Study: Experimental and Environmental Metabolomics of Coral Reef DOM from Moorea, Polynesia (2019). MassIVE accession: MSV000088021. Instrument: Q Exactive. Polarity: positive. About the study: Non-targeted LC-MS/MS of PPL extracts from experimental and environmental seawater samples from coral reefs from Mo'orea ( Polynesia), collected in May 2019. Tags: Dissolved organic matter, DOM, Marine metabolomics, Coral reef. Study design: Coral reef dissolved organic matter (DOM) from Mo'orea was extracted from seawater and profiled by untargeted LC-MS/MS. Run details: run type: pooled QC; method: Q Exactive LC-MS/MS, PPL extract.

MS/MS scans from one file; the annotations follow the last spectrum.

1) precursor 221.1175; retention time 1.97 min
strong (>30%): 90.9769 105.0703 [C8H9+] 119.0858 [C9H11+] 133.1013 [C10H13+ (C3H4O3 lost)] 147.0806 [C10H11O+ (C3H6O2 lost)] 147.1171 [C11H15+ (C2H2O3 lost)] 157.1017 [C12H13+ (CH2O2 + H2O lost)] 161.0964 [C11H13O+ (C2H4O2 lost)] 161.1326 175.0757 [C11H11O2+ (C2H6O lost)] 175.1119 [C12H15O+ (CH2O2 lost)] 203.0697 203.1056 221.1188 [C13H17O3+ (precursor)]
2) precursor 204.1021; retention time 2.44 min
strong (>30%): 204.1021 [C12H14NO2+ (precursor)]
medium (5-30%): 126.0550 [C6H8NO2+ (C6H6 lost)] 138.0552 [C7H8NO2+ (C5H6 lost)] 144.0657 169.0861 176.1071 [C11H14NO+ (CO lost)]
weak (<5%): 81.0701 [C6H9+] 84.0445 [C4H6NO+] 109.0649 [C7H9O+ (C5H5NO lost)] 123.0803 [C8H11O+ (C4H3NO lost)] 127.0755 [C7H11O2+ (C5H3N lost)] 137.0598 [C8H9O2+ (C4H5N lost)] 141.0910 187.0965
3) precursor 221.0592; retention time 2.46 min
strong (>30%): 186.0903 [C10H10N4+•] 221.0593 [C10H10ClN4+ (precursor)]
medium (5-30%): 185.0824 [C10H9N4+ (HCl lost)]
weak (<5%): 108.0683 [C6H8N2+•]
4) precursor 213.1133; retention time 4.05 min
strong (>30%): 213.1133 [C11H17O4+ (precursor)]
medium (5-30%): 88.0759 93.0699 [C7H9+] 107.0857 [C8H11+] 121.1013 [C9H13+ (C2H4O4 lost)] 135.0809 [C9H11O+ (C2H6O3 lost)] 149.0965 [C10H13O+ (CH2O2 + H2O lost)] 153.0913 [C9H13O2+ (C2H4O2 lost)] 167.1068 [C10H15O2+ (CH2O2 lost)] 177.0915 [C11H13O2+ (2 H2O lost)] 195.1016 [C11H15O3+ (H2O lost)]
weak (<5%): 105.0700 [C8H9+] 139.0757 [C8H11O2+ (C3H6O2 lost)] 153.0548 [C8H9O3+ (C3H8O lost)]
5) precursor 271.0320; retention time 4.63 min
strong (>30%): 108.0444 [C6H6NO+] 156.0115 [C6H6NO2S+]
medium (5-30%): 92.0496 [C6H6N+] 271.0320 [C9H11N4O2S2+ (precursor)]
weak (<5%): 110.0603 [C6H8NO+] 116.0277 [C3H6N3S+]
6) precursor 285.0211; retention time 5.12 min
strong (>30%): 108.0445 [C6H6NO+] 156.0115 [C6H6NO2S+ from *S(=O)(=O)c1ccc(N)cc1]
medium (5-30%): 92.0496 [C6H6N+ from *c1ccc(N)cc1] 285.0211 [C10H10ClN4O2S+ (precursor)]
weak (<5%): 110.0603 [C6H8NO+] 130.0168 [C4H5ClN3+ from *Nc1ccc(Cl)nn1]
7) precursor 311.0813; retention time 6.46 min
strong (>30%): 156.0115 [C6H6NO2S+ from *S(=O)(=O)c1ccc(N)cc1] 156.0770 [C6H10N3O2+ from *Nc1cc(OC)nc(OC)n1] 311.0812 [C12H15N4O4S+ (precursor)]
medium (5-30%): 92.0495 [C6H6N+ from *c1ccc(N)cc1] 108.0445 [C6H6NO+] 218.0232 [C6H8N3O4S+ from *S(=O)(=O)Nc1cc(OC)nc(OC)n1] 245.1035 [C12H13N4O2+ (H2O2S lost)]
weak (<5%): 110.0602 [C6H8NO+] 154.0612 [C6H8N3O2+ from *Nc1cc(OC)nc(OC)n1] 155.0690 173.0585 230.0797
8) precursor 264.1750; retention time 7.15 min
strong (>30%): 91.0544 [C7H7+ benzyl/tropylium] 105.0701 [C8H9+] 117.0700 [C9H9+] 233.1328 [C18H17+ (CH5N lost)] 264.1753 [C19H22N+ (precursor)]
medium (5-30%): 155.0856 [C12H11+] 178.0776 179.0859 [C14H11+ (C5H11N lost)] 191.0858 [C15H11+ (C4H11N lost)] 205.1014 [C16H13+ from *C=C1c2ccccc2CCc2ccccc21] 218.1088 [C17H14+•]
weak (<5%): 129.0703 [C10H9+] 141.0699 [C11H9+] 204.0948
9) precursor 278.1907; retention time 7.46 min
strong (>30%): 233.1328 [C18H17+ (C2H7N lost)] 278.1907 [C20H24N+ (precursor)]
medium (5-30%): 84.0810 [C5H10N+] 91.0543 [C7H7+ benzyl/tropylium] 105.0700 [C8H9+] 117.0699 [C9H9+] 155.0857 [C12H11+] 191.0857 [C15H11+ (C5H13N lost)] 205.1014 [C16H13+ from *C=C1c2ccccc2CCc2ccccc21] 218.1093 [C17H14+•]
weak (<5%): 129.0699 [C10H9+] 178.0778 179.0856 [C14H11+ (C6H13N lost)] 204.0935
10) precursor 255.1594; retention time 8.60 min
strong (>30%): 195.1381 [C12H19O2+ (C2H4O2 lost)]
medium (5-30%): 95.0856 [C7H11+] 109.1012 [C8H13+] 135.0805 [C9H11O+] 137.0961 [C9H13O+] 139.0753 [C8H11O2+] 149.1326 [C11H17+] 151.1485 [C11H19+] 167.1431 [C11H19O+ (C3H4O3 lost)] 191.1066 [C12H15O2+ (C2H8O2 lost)] 191.1439 [C13H19O+ (CH2O2 + H2O lost)] 255.1600 [C14H23O4+ (precursor)]
weak (<5%): 107.0856 [C8H11+] 125.0961 [C8H13O+]
11) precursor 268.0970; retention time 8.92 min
strong (>30%): 268.0971 [C16H14NO3+ (precursor)]
medium (5-30%): 184.1122 [C13H14N+ (C3O3 lost)] 212.1072 [C14H14NO+ (C2O2 lost)]
weak (<5%): 240.1023 [C15H14NO2+ (CO lost)]
12) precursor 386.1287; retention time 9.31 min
strong (>30%): 229.1087 [C12H13N4O+] 386.1287 [C18H20N5O3S+ (precursor)]
medium (5-30%): 156.0117 [C6H6NO2S+] 230.1166 [C12H14N4O+•] 231.1243 [C12H15N4O+]
weak (<5%): 106.0652 [C7H8N+] 108.0444 [C6H6NO+] 202.0976 [C11H12N3O+] 215.0913 245.1034 293.0704 [C12H13N4O3S+ (C6H7N lost)] 311.0810 320.1512 351.1441

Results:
1 (221.1175): Composition C13H17O3+; not identified further.
2 (204.1021): Composition C12H14NO2+; not identified further.
3 (221.0592): C10H10ClN4+; most likely C10H9ClN4 as [M+H]+. No structure assigned.
Structure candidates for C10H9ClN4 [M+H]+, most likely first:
  4-N-(6-chloropyridazin-3-yl)benzene-1,4-diamine, Nc1ccc(Nc2ccc(Cl)nn2)cc1: 15%
  4-N-(5-chloropyrimidin-2-yl)benzene-1,4-diamine, Nc1ccc(Nc2ncc(Cl)cn2)cc1: 4%
  Nc1ccc(Nc2nccc(Cl)n2)cc1 (in silico): 3%
  not listed: 78%
4 (213.1133): Composition C11H17O4+; not identified further.
5 (271.0320): Level 3: C9H10N4O2S2 | [M+H]+ | sulfamethizole or isomer | Cc1nnc(NS(=O)(=O)c2ccc(N)cc2)s1. (Benzenoids > Benzene and substituted derivatives)
6 (285.0211): Sulfachloropyridazine, C10H9ClN4O2S, [M+H]+, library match (level 2). SMILES c1(N)ccc(S(=O)(=O)Nc2ccc(Cl)nn2)cc1. Compound class: Benzenoids / Benzene and substituted derivatives.
7 (311.0813): C12H14N4O4S, seen as [M+H]+. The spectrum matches Sulfadimethoxine, COc1cc(NS(=O)(=O)c2ccc(N)cc2)nc(OC)n1 (MSI level 2). (Benzenoids / Benzene and substituted derivatives)
8 (264.1750): Nortriptyline, C19H21N, [M+H]+, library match (level 2). SMILES CNCCC=C1c2ccccc2CCc2ccccc21. (Benzenoids / Dibenzocycloheptenes)
9 (278.1907): Level 2: Amitriptyline | C20H23N | [M+H]+ | CN(C)CCC=C1c2ccccc2CCc2ccccc21. Class: Benzenoids / Dibenzocycloheptenes.
10 (255.1594): Composition C14H23O4+; not identified further.
11 (268.0970): Composition C16H14NO3+; not identified further. Likely class: Coumarins and derivatives.
Structure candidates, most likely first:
  Coumarin 343, O=C(O)c1cc2cc3c4c(c2oc1=O)CCCN4CCC3 as [M+H-H2O]+: 30%
  Cc1cc(=O)oc2c1c(=O)n1c3c(cccc23)CCC1 as [M+H]+: 4%
  not listed: 66%
12 (386.1287): Level 3: related to the [M+H]+ ion of Sulfapyrazole, Cc1cc(NS(=O)(=O)c2ccc(N)cc2)n(-c2ccccc2)n1, with +C2H3NO (+57.0215 Da). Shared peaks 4, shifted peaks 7. That gives C18H19N5O3S ([M+H]+). Treat the relationship as a lead only.
